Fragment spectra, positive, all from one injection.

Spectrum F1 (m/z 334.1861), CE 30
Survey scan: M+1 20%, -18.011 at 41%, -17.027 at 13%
113.060 ... 100 (C6H9O2+)
97.065 ... 91 (C6H9O+)
101.060 ... 85 (C5H9O2+)
131.070 ... 55 (C6H11O3+)
115.075 ... 52 (C6H11O2+)
99.044 ... 40 (C5H7O2+)
69.070 ... 38 (C5H9+)
169.084 ... 32
Call: Ion formula C15H28NO7+; adduct and structure open. It comes off at 5.3 min.

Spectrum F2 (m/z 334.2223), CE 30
97.065 ... 100 (C6H9O+)
113.059 ... 68 (C6H9O2+)
131.070 ... 52 (C6H11O3+)
101.059 ... 46 (C5H9O2+)
111.080 ... 36 (C7H11O+)
99.044 ... 36 (C5H7O2+)
125.059 ... 34 (C7H9O2+)
69.070 ... 32 (C5H9+)
66.071 ... 26
110.896 ... 25
Call: Ion formula C16H32NO6+; adduct and structure open. It comes off at 5.1 min.

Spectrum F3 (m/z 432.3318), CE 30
159.065 ... 100 (C7H11O4+)
88.112 ... 67
355.284 ... 55 (C21H39O4+ loss of C2H7NO2)
59.060 ... 17
277.007 ... 16
347.985 ... 14
89.081 ... 14
68.918 ... 14
358.227 ... 14
121.101 ... 14 (C9H13+)
Call: Ion formula C23H46NO6+; adduct and structure open. It comes off at 5.1 min.

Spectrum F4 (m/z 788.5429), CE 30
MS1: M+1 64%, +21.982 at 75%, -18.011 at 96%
184.073 ... 100 (C5H15NO4P+)
86.097 ... 5 (C5H12N+)
184.052 ... 4
289.178 ... 3
141.957 ... 3
Call: Likely formula C42H78NO10P ([M+H]+, ion C42H79NO10P+). Likely class: Glycerophospholipids. It comes off at 5.3 min.

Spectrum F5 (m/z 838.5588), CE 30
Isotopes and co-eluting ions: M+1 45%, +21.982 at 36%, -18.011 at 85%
184.073 ... 100 (C5H15NO4P+)
838.551 ... 4 (precursor)
655.488 ... 4
Call: Ion formula C46H81NO10P+; adduct and structure open. Likely class: Glycerophospholipids. It comes off at 5.1 min.

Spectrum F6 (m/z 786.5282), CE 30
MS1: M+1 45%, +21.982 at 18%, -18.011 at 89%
184.073 ... 100 (C5H15NO4P+)
88.112 ... 41 (C5H14N+)
552.155 ... 4
95.021 ... 4
86.096 ... 3
Call: Ion formula C42H77NO10P+; adduct and structure open. It comes off at 5.2 min.

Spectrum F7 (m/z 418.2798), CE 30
88.112 ... 100 (C5H14N+)
123.080 ... 34 (C8H11O+)
97.065 ... 34 (C6H9O+)
102.127 ... 31 (C6H16N+)
402.691 ... 31
Call: Ion formula C21H40NO7+; adduct and structure open. It comes off at 5.3 min.

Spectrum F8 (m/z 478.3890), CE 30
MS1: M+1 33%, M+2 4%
88.112 ... 100 (C5H14N+)
59.060 ... 3
Call: Ion formula probably C29H52NO4+. It comes off at 5.4 min.

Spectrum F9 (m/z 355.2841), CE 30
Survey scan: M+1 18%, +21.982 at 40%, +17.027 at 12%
113.023 ... 100 (C5H5O3+)
131.034 ... 69 (C5H7O4+)
71.085 ... 17 (C5H11+)
57.070 ... 13 (C4H9+)
109.101 ... 5 (C8H13+)
59.049 ... 4 (C3H7O+)
355.289 ... 4
88.112 ... 4
Call: Likely formula C21H38O4 ([M+H]+, ion C21H39O4+). Likely class: Fatty Acyls. It comes off at 5.3 min.

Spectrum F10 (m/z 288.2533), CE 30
106.086 ... 100 (C4H12NO2+)
88.076 ... 63 (C4H10NO+)
227.201 ... 22 (C14H27O2+ loss of C2H7NO)
123.080 ... 18 (C8H11O+)
252.973 ... 17
118.065 ... 17
256.755 ... 17
54.964 ... 14
Call: Lauryl diethanolamide, CCCCCCCCCCCC(=O)N(CCO)CCO or a close isomer (C16H33NO3, [M+H]+). It comes off at 5.3 min.
Chance of each structure for C16H33NO3 [M+H]+: Lauryl diethanolamide, CCCCCCCCCCCC(=O)N(CCO)CCO 0.15 | other 0.85

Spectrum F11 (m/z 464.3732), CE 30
74.096 ... 100 (C4H12N+)
88.112 ... 36 (C5H14N+)
123.080 ... 18 (C8H11O+)
76.065 ... 16
Call: Ion formula C28H50NO4+; adduct and structure open. It comes off at 5.1 min.

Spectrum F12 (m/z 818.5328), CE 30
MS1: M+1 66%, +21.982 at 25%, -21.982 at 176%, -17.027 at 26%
184.073 ... 100 (C5H15NO4P+)
635.463 ... 5 (C34H68O8P+)
86.096 ... 5 (C5H12N+)
184.052 ... 3
Call: Lipid PC 38:8;O (C46H76NO9P, [M+H]+); chains and positions are not fixed. It comes off at 5.2 min.

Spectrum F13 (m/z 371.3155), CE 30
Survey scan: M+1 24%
129.054 ... 100 (C6H9O3+)
111.044 ... 45 (C6H7O2+)
147.065 ... 25 (C6H11O4+)
71.085 ... 20 (C5H11+)
88.112 ... 18
101.060 ... 18 (C5H9O2+)
57.070 ... 13 (C4H9+ (*CCCC))
269.255 ... 10
231.025 ... 9
Call: Putatively Di(2-ethylhexyl) adipate (C22H42O4, [M+H]+): CCCCC(CC)COC(=O)CCCCC(=O)OCC(CC)CCCC. (Fatty Acyls). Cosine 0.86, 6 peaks. It comes off at 5.2 min.

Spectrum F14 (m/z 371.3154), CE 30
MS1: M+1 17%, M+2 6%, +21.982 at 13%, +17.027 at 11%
129.054 ... 100 (C6H9O3+)
111.044 ... 37 (C6H7O2+)
101.059 ... 15 (C5H9O2+)
147.065 ... 14 (C6H11O4+)
71.085 ... 14 (C5H11+)
88.112 ... 11
57.070 ... 11 (C4H9+ (*CCCC))
59.060 ... 7
296.206 ... 6
90.934 ... 5
Call: [M+H]+, C22H42O4, CCCCC(CC)COC(=O)CCCCC(=O)OCC(CC)CCCC, Di(2-ethylhexyl) adipate [level 2]. Class: Fatty Acyls. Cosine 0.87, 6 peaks. It comes off at 5.3 min.

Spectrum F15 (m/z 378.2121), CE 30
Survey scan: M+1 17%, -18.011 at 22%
97.065 ... 100 (C6H9O+)
74.096 ... 56
99.044 ... 55 (C5H7O2+)
111.081 ... 43 (C7H11O+)
123.080 ... 40 (C8H11O+)
113.060 ... 35 (C6H9O2+)
Call: Ion formula C17H32NO8+; adduct and structure open. It comes off at 5.3 min.

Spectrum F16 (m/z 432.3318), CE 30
159.065 ... 100 (C7H11O4+)
88.112 ... 94
355.284 ... 75 (C21H39O4+ loss of C2H7NO2)
119.086 ... 32 (C9H11+)
56.943 ... 19
237.897 ... 19
Call: Ion formula C23H46NO6+; adduct and structure open. Likely class: Glycerolipids. It comes off at 5.4 min.

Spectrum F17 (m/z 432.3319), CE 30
159.065 ... 100 (C7H11O4+)
88.112 ... 94
355.283 ... 77 (C21H39O4+ loss of C2H7NO2)
119.085 ... 32 (C9H11+)
59.061 ... 31
83.085 ... 25 (C6H11+)
52.924 ... 23
115.004 ... 22
Call: Ion formula C23H46NO6+; adduct and structure open. It comes off at 5.3 min.

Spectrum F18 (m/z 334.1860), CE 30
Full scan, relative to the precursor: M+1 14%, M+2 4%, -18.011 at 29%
97.065 ... 100 (C6H9O+)
113.060 ... 60 (C6H9O2+)
101.060 ... 52 (C5H9O2+)
131.070 ... 40 (C6H11O3+)
111.080 ... 38 (C7H11O+)
99.044 ... 29 (C5H7O2+)
315.313 ... 26
Call: Ion formula C15H28NO7+; adduct and structure open. It comes off at 5.1 min.

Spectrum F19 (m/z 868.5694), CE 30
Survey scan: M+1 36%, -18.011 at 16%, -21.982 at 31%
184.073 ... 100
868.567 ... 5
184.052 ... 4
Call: Unknown. It comes off at 5.2 min.

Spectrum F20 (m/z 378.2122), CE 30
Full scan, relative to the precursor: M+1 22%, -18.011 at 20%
99.044 ... 100 (C5H7O2+)
97.065 ... 85 (C6H9O+)
57.033 ... 65 (C3H5O+)
123.081 ... 60 (C8H11O+)
113.060 ... 58 (C6H9O2+)
111.140 ... 48
Call: Likely formula C17H28O8 ([M+NH4]+, ion C17H32NO8+). It comes off at 5.4 min.
Chance of each structure for C17H28O8 [M+NH4]+: C(OCC(COCC1CO1)(COCC1CO1)COCC1CO1)C1CO1 0.29 | CCC(=O)OCC(COC(=O)CC)(COC(=O)CC)COC(=O)CC 0.05 | other 0.66

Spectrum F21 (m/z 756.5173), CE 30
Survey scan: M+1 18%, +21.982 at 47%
184.073 ... 100 (C5H15NO4P+)
84.081 ... 6 (C5H10N+)
123.117 ... 5 (C9H15+)
756.508 ... 5 (precursor)
216.122 ... 5 (C10H18NO4+)
615.495 ... 5 (C39H67O5+)
166.158 ... 4 (C11H20N+)
350.961 ... 4
Call: Ion formula C41H75NO9P+; adduct and structure open. Likely class: Glycerophospholipids. It comes off at 5.1 min.

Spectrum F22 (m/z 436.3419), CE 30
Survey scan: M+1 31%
149.023 ... 100 (C8H5O3+)
167.034 ... 24 (C8H7O4+)
71.085 ... 15 (C5H11+)
57.070 ... 8 (C4H9+)
97.065 ... 3
113.132 ... 3
Call: Likely formula C26H42O4 ([M+NH4]+, ion C26H46NO4+). Likely class: Benzene and substituted derivatives. It comes off at 5.4 min.

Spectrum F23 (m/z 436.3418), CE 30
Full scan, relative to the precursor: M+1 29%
149.023 ... 100 (C8H5O3+)
167.034 ... 24 (C8H7O4+)
71.085 ... 15 (C5H11+)
57.070 ... 9 (C4H9+)
Call: Likely formula C26H42O4 ([M+NH4]+, ion C26H46NO4+). Likely class: Benzene and substituted derivatives. It comes off at 5.3 min.

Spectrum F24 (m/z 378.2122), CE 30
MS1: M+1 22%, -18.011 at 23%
99.044 ... 100 (C5H7O2+)
97.065 ... 97 (C6H9O+)
57.033 ... 57 (C3H5O+)
113.059 ... 52 (C6H9O2+)
74.096 ... 49
123.080 ... 46 (C8H11O+)
101.059 ... 42 (C5H9O2+)
115.075 ... 40 (C6H11O2+)
88.112 ... 38
71.049 ... 35 (C4H7O+)
Call: Ion formula C17H32NO8+; adduct and structure open. It comes off at 5.2 min.

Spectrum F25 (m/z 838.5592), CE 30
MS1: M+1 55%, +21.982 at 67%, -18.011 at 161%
184.073 ... 100 (C5H15NO4P+)
184.052 ... 4
Call: Ion formula C46H81NO10P+; adduct and structure open. It comes off at 5.2 min.

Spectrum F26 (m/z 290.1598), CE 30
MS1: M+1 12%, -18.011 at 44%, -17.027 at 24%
169.086 ... 100 (C9H13O3+)
127.076 ... 30 (C7H11O2+)
227.127 ... 25 (C12H19O4+ loss of CH5NO2)
143.946 ... 24
101.059 ... 22 (C5H9O2+)
200.847 ... 20
52.894 ... 17
Call: Ion formula C13H24NO6+; adduct and structure open. It comes off at 5.1 min.

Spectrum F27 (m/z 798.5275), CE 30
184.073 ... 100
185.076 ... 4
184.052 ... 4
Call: Ion formula C41H78NNaO10P+; adduct and structure open. Likely class: Glycerophospholipids. Another ion of the same compound would help confirm this. It comes off at 5.2 min.

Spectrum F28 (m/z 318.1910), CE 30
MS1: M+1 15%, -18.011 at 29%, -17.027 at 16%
99.044 ... 100 (C5H7O2+)
97.064 ... 97 (C6H9O+)
115.075 ... 67 (C6H11O2+)
157.086 ... 62 (C8H13O3+)
101.059 ... 61 (C5H9O2+)
113.059 ... 57 (C6H9O2+)
74.096 ... 47
53.052 ... 44
70.085 ... 39
Call: Ion formula C15H28NO6+; adduct and structure open. It comes off at 5.4 min.

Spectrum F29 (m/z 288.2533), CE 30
106.086 ... 100 (C4H12NO2+)
88.076 ... 59 (C4H10NO+)
227.202 ... 28
113.060 ... 26 (C6H9O2+)
212.272 ... 20
162.831 ... 20
Call: Lauryl diethanolamide, CCCCCCCCCCCC(=O)N(CCO)CCO or a close isomer (C16H33NO3, [M+H]+). Likely class: Fatty Acyls. It comes off at 5.1 min.
Chance of each structure for C16H33NO3 [M+H]+: Lauryl diethanolamide, CCCCCCCCCCCC(=O)N(CCO)CCO 0.15 | other 0.85

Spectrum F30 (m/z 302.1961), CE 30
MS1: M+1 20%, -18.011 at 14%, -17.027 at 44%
99.044 ... 100 (C5H7O2+)
115.868 ... 82
165.091 ... 78 (C10H13O2+)
178.977 ... 75
Call: Ion formula C15H28NO5+; adduct and structure open. It comes off at 5.3 min.

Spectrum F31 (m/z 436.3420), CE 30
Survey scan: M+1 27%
149.023 ... 100 (C8H5O3+)
167.034 ... 23 (C8H7O4+)
71.085 ... 15 (C5H11+)
57.070 ... 8 (C4H9+)
113.132 ... 3
Call: Likely formula C26H42O4 ([M+NH4]+, ion C26H46NO4+). Likely class: Benzene and substituted derivatives. It comes off at 5.1 min.

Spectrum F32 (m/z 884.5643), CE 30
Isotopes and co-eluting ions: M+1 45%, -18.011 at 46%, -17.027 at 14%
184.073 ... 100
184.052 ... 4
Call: No annotation. It comes off at 5.2 min.

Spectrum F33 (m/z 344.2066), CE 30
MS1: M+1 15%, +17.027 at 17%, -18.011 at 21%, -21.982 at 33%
88.112 ... 100 (C5H14N+)
235.068 ... 32
139.049 ... 29
104.978 ... 29
Call: Ion formula C17H30NO6+; adduct and structure open. Another ion of the same compound would help confirm this. It comes off at 5.4 min.

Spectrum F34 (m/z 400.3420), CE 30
88.112 ... 100 (C5H14N+)
102.128 ... 42 (C6H16N+)
175.009 ... 39
66.020 ... 36
107.075 ... 30
Call: Ion formula C23H46NO4+; adduct and structure open. It comes off at 5.3 min.

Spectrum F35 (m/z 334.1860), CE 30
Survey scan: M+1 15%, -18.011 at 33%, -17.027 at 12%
97.065 ... 100 (C6H9O+)
101.060 ... 61 (C5H9O2+)
113.060 ... 53 (C6H9O2+)
123.080 ... 42 (C8H11O+)
111.080 ... 37 (C7H11O+)
77.014 ... 26
Call: Ion formula C15H28NO7+; adduct and structure open. It comes off at 5.2 min.

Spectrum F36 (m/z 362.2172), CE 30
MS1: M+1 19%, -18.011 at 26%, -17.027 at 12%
97.065 ... 100 (C6H9O+)
99.044 ... 88 (C5H7O2+)
88.112 ... 62
113.059 ... 54 (C6H9O2+)
Call: Ion formula C17H32NO7+; adduct and structure open. It comes off at 5.3 min.

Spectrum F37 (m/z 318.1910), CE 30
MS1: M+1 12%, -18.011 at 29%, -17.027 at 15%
99.044 ... 100 (C5H7O2+)
97.065 ... 90 (C6H9O+)
101.059 ... 69 (C5H9O2+)
113.060 ... 54 (C6H9O2+)
149.844 ... 41
Call: Ion formula C15H28NO6+; adduct and structure open. It comes off at 5.1 min.

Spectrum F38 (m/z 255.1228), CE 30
111.044 ... 100 (C6H7O2+)
137.097 ... 86 (C9H13O+)
84.117 ... 83
66.091 ... 74
Call: Ion formula C13H19O5+; adduct and structure open. Another ion of the same compound would help confirm this. It comes off at 5.4 min.

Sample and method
Organism or sample type: Caenorhabditis elegans
Acquired on: Thermo Orbitrap ID-X Tribrid
Study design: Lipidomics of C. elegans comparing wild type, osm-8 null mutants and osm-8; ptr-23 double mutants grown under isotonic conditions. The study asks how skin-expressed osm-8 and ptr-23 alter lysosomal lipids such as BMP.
Genotype: osm-8(dr170) mutant
Method: positive mode lipidomics, C18
Time: day 1 adult
Medium: NGM plates with OP50, 51 mM NaCl
Material: whole worms (day 1 adults)
Data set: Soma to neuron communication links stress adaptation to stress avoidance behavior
